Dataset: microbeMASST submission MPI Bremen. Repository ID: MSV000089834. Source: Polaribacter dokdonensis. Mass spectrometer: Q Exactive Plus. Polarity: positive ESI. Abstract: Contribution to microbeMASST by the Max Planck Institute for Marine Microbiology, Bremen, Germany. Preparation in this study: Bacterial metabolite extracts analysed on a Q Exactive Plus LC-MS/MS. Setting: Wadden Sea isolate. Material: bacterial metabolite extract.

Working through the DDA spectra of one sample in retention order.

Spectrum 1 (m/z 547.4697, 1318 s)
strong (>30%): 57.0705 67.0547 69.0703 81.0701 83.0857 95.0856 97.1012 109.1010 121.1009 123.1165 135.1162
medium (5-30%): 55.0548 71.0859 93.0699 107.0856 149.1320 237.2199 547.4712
Composition C35H63O4+; not identified further. (p = 0.99).
Peaks:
  m/z 55.0548 C4H7+
  m/z 57.0705 C4H9+
  m/z 67.0547 C5H7+
  m/z 69.0703 C5H9+
  m/z 71.0859 C5H11+
  m/z 81.0701 C6H9+
  m/z 83.0857 C6H11+
  m/z 93.0699 C7H9+
  m/z 95.0856 C7H11+
  m/z 97.1012 C7H13+
  m/z 107.0856 C8H11+
  m/z 109.1010 C8H13+
  m/z 121.1009 C9H13+
  m/z 123.1165 C9H15+
  m/z 135.1162 C10H15+
  m/z 149.1320 C11H17+
  m/z 547.4712 C35H63O4+ precursor

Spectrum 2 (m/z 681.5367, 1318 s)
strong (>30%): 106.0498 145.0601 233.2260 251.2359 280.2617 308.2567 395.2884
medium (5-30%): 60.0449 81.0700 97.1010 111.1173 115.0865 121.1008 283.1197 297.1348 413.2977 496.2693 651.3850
C39H73N2O7+; most likely C39H72N2O7 as [M+H]+. No structure assigned. (p = 0.99).
Peaks:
  m/z 60.0449 C2H6NO+
  m/z 81.0700 C6H9+
  m/z 97.1010 C7H13+
  m/z 106.0498 C3H8NO3+
  m/z 111.1173 C8H15+
  m/z 115.0865 C5H11N2O+
  m/z 121.1008 C9H13+
  m/z 145.0601 C5H9N2O3+
  m/z 233.2260 C17H29+
  m/z 251.2359 C17H31O+
  m/z 297.1348 C18H19NO3+•
Ranked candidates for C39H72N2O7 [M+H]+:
  CCCCCCCC=CCCCCCCCC(=O)OC(CCCCCCCC)CCCCCCCC(=O)NCC(=O)NC(CO)C(=O)O 0.44
  other 0.56

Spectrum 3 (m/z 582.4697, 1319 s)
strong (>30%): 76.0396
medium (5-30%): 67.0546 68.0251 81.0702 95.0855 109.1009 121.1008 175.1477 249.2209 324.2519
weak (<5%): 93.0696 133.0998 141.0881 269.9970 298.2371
Best ion formula, uncertain: C34H64NO6+. Likely class: Carboxylic acids and derivatives. (p = 0.76).
Peaks:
  m/z 67.0546 C5H7+
  m/z 76.0396 C2H6NO2+
  m/z 81.0702 C6H9+
  m/z 93.0696 C7H9+
  m/z 95.0855 C7H11+
  m/z 109.1009 C8H13+
  m/z 121.1008 C9H13+
  m/z 175.1477 C13H19+
  m/z 249.2209 C17H29O+
  m/z 298.2371 C17H32NO3+
  m/z 324.2519 C19H34NO3+
